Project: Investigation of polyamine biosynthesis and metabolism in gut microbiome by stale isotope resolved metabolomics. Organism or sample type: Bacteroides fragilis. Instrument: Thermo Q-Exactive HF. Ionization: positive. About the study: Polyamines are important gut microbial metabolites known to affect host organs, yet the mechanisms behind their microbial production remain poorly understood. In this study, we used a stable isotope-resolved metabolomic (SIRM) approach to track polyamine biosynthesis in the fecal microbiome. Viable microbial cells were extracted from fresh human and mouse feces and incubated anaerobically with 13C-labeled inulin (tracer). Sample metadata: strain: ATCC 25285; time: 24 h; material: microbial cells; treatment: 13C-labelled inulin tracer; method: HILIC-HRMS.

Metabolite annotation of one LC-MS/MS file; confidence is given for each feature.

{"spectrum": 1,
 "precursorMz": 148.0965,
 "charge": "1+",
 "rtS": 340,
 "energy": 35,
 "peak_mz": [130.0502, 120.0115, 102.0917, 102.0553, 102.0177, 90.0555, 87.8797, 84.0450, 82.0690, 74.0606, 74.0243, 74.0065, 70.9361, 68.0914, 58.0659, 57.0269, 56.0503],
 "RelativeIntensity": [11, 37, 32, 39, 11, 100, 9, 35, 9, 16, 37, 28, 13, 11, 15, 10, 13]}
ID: The ion is C6H14NO3+.
Fragment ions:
- 102.0917 C5H12NO+ (CH2O2 lost)
- 102.0553 C4H8NO2+ (C2H6O lost)
- 90.0555 C3H8NO2+ (C3H6O lost)
- 84.0450 C4H6NO+ (C2H8O2 lost)
- 74.0606 C3H8NO+ (C3H6O2 lost)
- 74.0243 C2H4NO2+ (C4H10O lost)
- 58.0659 C3H8N+ (C3H6O3 lost)
- 56.0503 C3H6N+ (C3H8O3 lost)

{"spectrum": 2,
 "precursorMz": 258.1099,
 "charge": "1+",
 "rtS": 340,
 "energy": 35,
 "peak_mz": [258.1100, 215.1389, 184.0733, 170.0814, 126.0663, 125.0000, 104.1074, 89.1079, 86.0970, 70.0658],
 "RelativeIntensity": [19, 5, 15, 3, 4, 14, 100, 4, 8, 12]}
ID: Level 2: Glycero-3-phosphocholine | C8H21NO6P | [M]+ | O=P(O)(OCC[N+](C)(C)C)OCC(O)CO.
Fragment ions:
- 258.1100 precursor
- 184.0733 C5H15NO4P+ (C3H6O2 lost)
- 125.0000 C2H6O4P+ (C6H15NO2 lost)
- 104.1074 C5H14NO+ (C3H7O5P lost)
- 86.0970 C5H12N+ (C3H9O6P lost)

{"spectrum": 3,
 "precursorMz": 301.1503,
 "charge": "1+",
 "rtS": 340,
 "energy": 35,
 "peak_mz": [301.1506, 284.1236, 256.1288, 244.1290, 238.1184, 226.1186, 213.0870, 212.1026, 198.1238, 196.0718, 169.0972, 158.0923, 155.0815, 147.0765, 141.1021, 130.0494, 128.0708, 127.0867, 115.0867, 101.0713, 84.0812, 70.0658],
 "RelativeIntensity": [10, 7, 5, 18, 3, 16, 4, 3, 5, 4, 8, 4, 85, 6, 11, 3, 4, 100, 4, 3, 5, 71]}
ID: The ion is C12H21N4O5+.
Fragment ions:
- 301.1506 precursor
- 256.1288 C11H18N3O4+ (CH3NO lost)
- 244.1290 C10H18N3O4+ (C2H3NO lost)
- 226.1186 C10H16N3O3+ (C2H5NO2 lost)
- 198.1238 C9H16N3O2+ (C3H5NO3 lost)
- 169.0972 C8H13N2O2+ (C4H8N2O3 lost)
- 155.0815 C7H11N2O2+ (C5H10N2O3 lost)
- 147.0765 C5H11N2O3+ (C7H10N2O2 lost)
- 141.1021 C7H13N2O+ (C5H8N2O4 lost)
- 127.0867 C6H11N2O+ (C6H10N2O4 lost)
- 115.0867 C5H11N2O+ (C7H10N2O4 lost)
- 84.0812 C5H10N+
- 70.0658 C4H8N+

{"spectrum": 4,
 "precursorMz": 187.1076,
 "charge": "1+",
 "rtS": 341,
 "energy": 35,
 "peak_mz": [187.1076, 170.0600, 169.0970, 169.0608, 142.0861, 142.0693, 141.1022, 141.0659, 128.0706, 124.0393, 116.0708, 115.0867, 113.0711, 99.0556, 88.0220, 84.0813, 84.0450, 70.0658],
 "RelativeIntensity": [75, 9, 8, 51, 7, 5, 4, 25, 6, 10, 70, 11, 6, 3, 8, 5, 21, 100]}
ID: Likely formula C8H14N2O3 ([M+H]+, ion C8H15N2O3+).
Ranked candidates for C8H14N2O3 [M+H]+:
- 0.29 Alanyl-proline, CC(N)C(=O)N1CCCC1C(=O)O
- 0.71 not listed
Fragment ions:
- 187.1076 precursor
- 169.0970 C8H13N2O2+ (H2O lost)
- 142.0861 C7H12NO2+ (CH3NO lost)
- 141.1022 C7H13N2O+ (CH2O2 lost)
- 141.0659 C6H9N2O2+ (C2H6O lost)
- 128.0706 C6H10NO2+ (C2H5NO lost)
- 124.0393 C6H6NO2+ (C2H9NO lost)
- 116.0708 C5H10NO2+ (C3H5NO lost)
- 115.0867 C5H11N2O+ (C3H4O2 lost)
- 113.0711 C5H9N2O+ (C3H6O2 lost)
- 84.0813 C5H10N+ (C3H5NO3 lost)
- 84.0450 C4H6NO+ (C4H9NO2 lost)
- 70.0658 C4H8N+ (C4H7NO3 lost)

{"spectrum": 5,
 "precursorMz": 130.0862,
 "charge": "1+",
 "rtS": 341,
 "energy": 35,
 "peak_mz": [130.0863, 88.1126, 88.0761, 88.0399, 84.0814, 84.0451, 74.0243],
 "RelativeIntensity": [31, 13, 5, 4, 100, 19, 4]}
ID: The ion is C6H12NO2+.
Fragment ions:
- 130.0863 precursor
- 88.0761 C4H10NO+ (C2H2O lost)
- 84.0814 C5H10N+ (CH2O2 lost)
- 84.0451 C4H6NO+ (C2H6O lost)

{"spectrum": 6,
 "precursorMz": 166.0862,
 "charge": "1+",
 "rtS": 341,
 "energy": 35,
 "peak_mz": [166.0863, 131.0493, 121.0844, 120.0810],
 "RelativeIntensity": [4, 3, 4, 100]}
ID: Level 2: Phenylalanine | C9H11NO2 | [M+H]+ | NC(Cc1ccccc1)C(=O)O.
Fragment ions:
- 166.0863 precursor
- 131.0493 C9H7O+ (H2O + NH3 lost)
- 120.0810 C8H10N+ (CH2O2 lost)

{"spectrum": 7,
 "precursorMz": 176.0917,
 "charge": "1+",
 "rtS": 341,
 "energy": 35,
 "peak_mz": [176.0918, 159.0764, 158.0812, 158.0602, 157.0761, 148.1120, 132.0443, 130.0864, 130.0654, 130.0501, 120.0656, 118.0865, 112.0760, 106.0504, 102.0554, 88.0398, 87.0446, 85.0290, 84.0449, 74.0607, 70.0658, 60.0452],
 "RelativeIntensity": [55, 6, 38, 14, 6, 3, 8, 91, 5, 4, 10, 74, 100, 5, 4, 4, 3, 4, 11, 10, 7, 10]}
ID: Likely formula C7H13NO4 ([M+H]+, ion C7H14NO4+).
Fragment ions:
- 176.0918 precursor
- 158.0812 C7H12NO3+ (H2O lost)
- 130.0864 C6H12NO2+ (CH2O2 lost)
- 130.0501 C5H8NO3+ (C2H6O lost)
- 120.0656 C4H10NO3+ (C3H4O lost)
- 118.0865 C5H12NO2+ (C2H2O2 lost)
- 112.0760 C6H10NO+ (CH2O2 + H2O lost)
- 106.0504 C3H8NO3+ (C4H6O lost)
- 88.0398 C3H6NO2+ (C4H8O2 lost)
- 85.0290 C4H5O2+ (C3H9NO2 lost)
- 84.0449 C4H6NO+ (C3H8O3 lost)
- 74.0607 C3H8NO+ (C4H6O3 lost)
- 70.0658 C4H8N+ (C3H6O4 lost)
- 60.0452 C2H6NO+ (C5H8O3 lost)

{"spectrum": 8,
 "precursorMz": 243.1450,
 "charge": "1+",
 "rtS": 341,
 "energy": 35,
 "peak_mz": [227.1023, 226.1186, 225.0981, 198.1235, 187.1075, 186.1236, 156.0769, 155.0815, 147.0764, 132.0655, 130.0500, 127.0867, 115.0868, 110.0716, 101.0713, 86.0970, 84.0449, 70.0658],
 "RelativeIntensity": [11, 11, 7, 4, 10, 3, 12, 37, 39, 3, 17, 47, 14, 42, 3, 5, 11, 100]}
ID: Likely formula C10H18N4O3 ([M+H]+, ion C10H19N4O3+).
Fragment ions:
- 226.1186 C10H16N3O3+ (NH3 lost)
- 198.1235 C9H16N3O2+ (CH3NO lost)
- 187.1075 C8H15N2O3+ (C2H4N2 lost)
- 156.0769 C6H10N3O2+ (C4H9NO lost)
- 155.0815 C7H11N2O2+ (C3H8N2O lost)
- 147.0764 C5H11N2O3+ (C5H8N2 lost)
- 130.0500 C5H8NO3+ (C5H11N3 lost)
- 127.0867 C6H11N2O+ (C4H8N2O2 lost)
- 115.0868 C5H11N2O+ (C5H8N2O2 lost)
- 110.0716 C5H8N3+ (C5H11NO3 lost)
- 86.0970 C5H12N+ (C5H7N3O3 lost)
- 84.0449 C4H6NO+ (C6H13N3O2 lost)
- 70.0658 C4H8N+ (C6H11N3O3 lost)

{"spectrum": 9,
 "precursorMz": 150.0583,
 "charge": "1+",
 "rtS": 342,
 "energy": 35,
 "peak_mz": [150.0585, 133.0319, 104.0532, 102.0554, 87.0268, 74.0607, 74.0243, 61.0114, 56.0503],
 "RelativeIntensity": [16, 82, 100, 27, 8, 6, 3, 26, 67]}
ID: Methionine, C5H11NO2S, [M+H]+, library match (level 2). SMILES CSCCC(N)C(=O)O.
Fragment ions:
- 150.0585 precursor
- 133.0319 C5H9O2S+ (NH3 lost)
- 104.0532 C4H10NS+ (CH2O2 lost)
- 102.0554 C4H8NO2+ (CH4S lost)
- 87.0268 C4H7S+ (CH5NO2 lost)
- 74.0607 C3H8NO+ (C2H4OS lost)
- 74.0243 C2H4NO2+ (C3H8S lost)
- 61.0114 C2H5S+ (C3H7NO2 lost)
- 56.0503 C3H6N+ (C2H6O2S lost)

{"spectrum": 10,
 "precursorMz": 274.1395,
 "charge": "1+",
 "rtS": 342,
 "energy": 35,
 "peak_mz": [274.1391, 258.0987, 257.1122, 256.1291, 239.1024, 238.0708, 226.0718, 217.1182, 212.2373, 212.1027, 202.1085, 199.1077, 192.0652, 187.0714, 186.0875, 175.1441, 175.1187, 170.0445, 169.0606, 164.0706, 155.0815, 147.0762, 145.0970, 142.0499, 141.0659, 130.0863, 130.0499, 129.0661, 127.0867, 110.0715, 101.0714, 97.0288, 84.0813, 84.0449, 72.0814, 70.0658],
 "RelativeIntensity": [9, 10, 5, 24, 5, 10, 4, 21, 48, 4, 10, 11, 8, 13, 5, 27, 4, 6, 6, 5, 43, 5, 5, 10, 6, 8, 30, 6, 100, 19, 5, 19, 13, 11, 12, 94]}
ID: Likely formula C11H19N3O5 ([M+H]+, ion C11H20N3O5+).
Ranked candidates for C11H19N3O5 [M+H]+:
- 0.38 Gly-Pro-Thr, CC(O)C(NC(=O)C1CCCN1C(=O)CN)C(=O)O
- 0.62 not listed
Fragment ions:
- 274.1391 precursor
- 256.1291 C11H18N3O4+ (H2O lost)
- 239.1024 C11H15N2O4+ (H2O + NH3 lost)
- 217.1182 C9H17N2O4+ (C2H3NO lost)
- 212.1027 C9H14N3O3+ (C2H6O2 lost)
- 202.1085 C9H16NO4+ (C2H4N2O lost)
- 199.1077 C9H15N2O3+ (C2H5NO2 lost)
- 192.0652 C10H10NO3+ (CH10N2O2 lost)
- 187.0714 C7H11N2O4+ (C4H9NO lost)
- 186.0875 C7H12N3O3+ (C4H8O2 lost)
- 175.1441 C8H19N2O2+ (C3HNO3 lost)
- 170.0445 C7H8NO4+ (C4H12N2O lost)
- 169.0606 C7H9N2O3+ (C4H11NO2 lost)
- 164.0706 C9H10NO2+ (C2H10N2O3 lost)
- 155.0815 C7H11N2O2+ (C4H9NO3 lost)
- 147.0762 C5H11N2O3+ (C6H9NO2 lost)
- 145.0970 C6H13N2O2+ (C5H7NO3 lost)
- 142.0499 C6H8NO3+ (C5H12N2O2 lost)
- 141.0659 C6H9N2O2+ (C5H11NO3 lost)
- 130.0863 C6H12NO2+ (C5H8N2O3 lost)
- 130.0499 C5H8NO3+ (C6H12N2O2 lost)
- 129.0661 C5H9N2O2+ (C6H11NO3 lost)
- 127.0867 C6H11N2O+ (C5H9NO4 lost)
- 110.0715 C5H8N3+ (C6H12O5 lost)
- 101.0714 C4H9N2O+ (C7H11NO4 lost)
- 97.0288 C5H5O2+ (C6H15N3O3 lost)
- 84.0813 C5H10N+ (C6H10N2O5 lost)
- 84.0449 C4H6NO+ (C7H14N2O4 lost)
- 72.0814 C4H10N+
- 70.0658 C4H8N+

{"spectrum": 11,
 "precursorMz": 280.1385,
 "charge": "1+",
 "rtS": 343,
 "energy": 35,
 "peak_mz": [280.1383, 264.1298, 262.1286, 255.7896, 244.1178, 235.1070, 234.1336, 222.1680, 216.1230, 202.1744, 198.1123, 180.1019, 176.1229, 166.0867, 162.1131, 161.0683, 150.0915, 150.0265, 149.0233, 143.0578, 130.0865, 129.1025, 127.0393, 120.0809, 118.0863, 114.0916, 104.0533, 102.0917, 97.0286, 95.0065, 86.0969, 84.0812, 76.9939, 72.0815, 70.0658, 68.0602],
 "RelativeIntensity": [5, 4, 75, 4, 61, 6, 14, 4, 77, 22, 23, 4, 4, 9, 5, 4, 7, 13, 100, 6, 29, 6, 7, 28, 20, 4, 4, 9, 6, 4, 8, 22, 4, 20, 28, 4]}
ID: Likely formula C11H21NO7 ([M+H]+, ion C11H22NO7+). Likely class: Carboxylic acids and derivatives.
Fragment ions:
- 280.1383 precursor
- 262.1286 C11H20NO6+ (H2O lost)
- 244.1178 C11H18NO5+ (2 H2O lost)
- 234.1336 C10H20NO5+ (CH2O2 lost)
- 216.1230 C10H18NO4+ (CH2O2 + H2O lost)
- 198.1123 C10H16NO3+ (CH6O4 lost)
- 180.1019 C10H14NO2+ (CH8O5 lost)
- 166.0867 C9H12NO2+ (C2H10O5 lost)
- 162.1131 C7H16NO3+ (C4H6O4 lost)
- 150.0915 C9H12NO+ (C2H10O6 lost)
- 149.0233 C8H5O3+ (C3H17NO4 lost)
- 130.0865 C6H12NO2+ (C5H10O5 lost)
- 127.0393 C6H7O3+ (C5H15NO4 lost)
- 120.0809 C8H10N+ (C3H12O7 lost)
- 118.0863 C5H12NO2+ (C6H10O5 lost)
- 102.0917 C5H12NO+ (C6H10O6 lost)
- 97.0286 C5H5O2+ (C6H17NO5 lost)
- 86.0969 C5H12N+ (C6H10O7 lost)
- 84.0812 C5H10N+ (C6H12O7 lost)
- 72.0815 C4H10N+
- 70.0658 C4H8N+

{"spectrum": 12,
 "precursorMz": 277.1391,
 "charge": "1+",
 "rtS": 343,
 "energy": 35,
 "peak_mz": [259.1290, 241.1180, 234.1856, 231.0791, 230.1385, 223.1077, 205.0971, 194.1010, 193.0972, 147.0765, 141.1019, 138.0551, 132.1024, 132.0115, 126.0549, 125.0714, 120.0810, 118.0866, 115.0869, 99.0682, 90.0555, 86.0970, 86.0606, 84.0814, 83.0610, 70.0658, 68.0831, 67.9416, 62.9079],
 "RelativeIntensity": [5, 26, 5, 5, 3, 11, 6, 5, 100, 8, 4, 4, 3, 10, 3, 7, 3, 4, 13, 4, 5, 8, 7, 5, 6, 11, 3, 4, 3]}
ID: Likely formula C11H20N2O6 ([M+H]+, ion C11H21N2O6+).
Ranked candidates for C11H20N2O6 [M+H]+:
- 0.10 O=C(NC1C(O)OC(CO)C(O)C1O)C1CCCN1
- 0.04 O=C1NCCCC1NCC(=O)C(O)C(O)C(O)CO (in silico)
- 0.86 not listed
Fragment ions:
- 259.1290 C11H19N2O5+ (H2O lost)
- 241.1180 C11H17N2O4+ (2 H2O lost)
- 223.1077 C11H15N2O3+ (3 H2O lost)
- 205.0971 C11H13N2O2+ (H8O4 lost)
- 193.0972 C10H13N2O2+ (CH8O4 lost)
- 147.0765 C5H11N2O3+ (C6H10O3 lost)
- 125.0714 C6H9N2O+ (C5H12O5 lost)
- 115.0869 C5H11N2O+ (C6H10O5 lost)
- 90.0555 C3H8NO2+ (C8H13NO4 lost)
- 86.0970 C5H12N+ (C6H9NO6 lost)
- 86.0606 C4H8NO+ (C7H13NO5 lost)
- 84.0814 C5H10N+ (C6H11NO6 lost)
- 83.0610 C4H7N2+ (C7H14O6 lost)
- 70.0658 C4H8N+
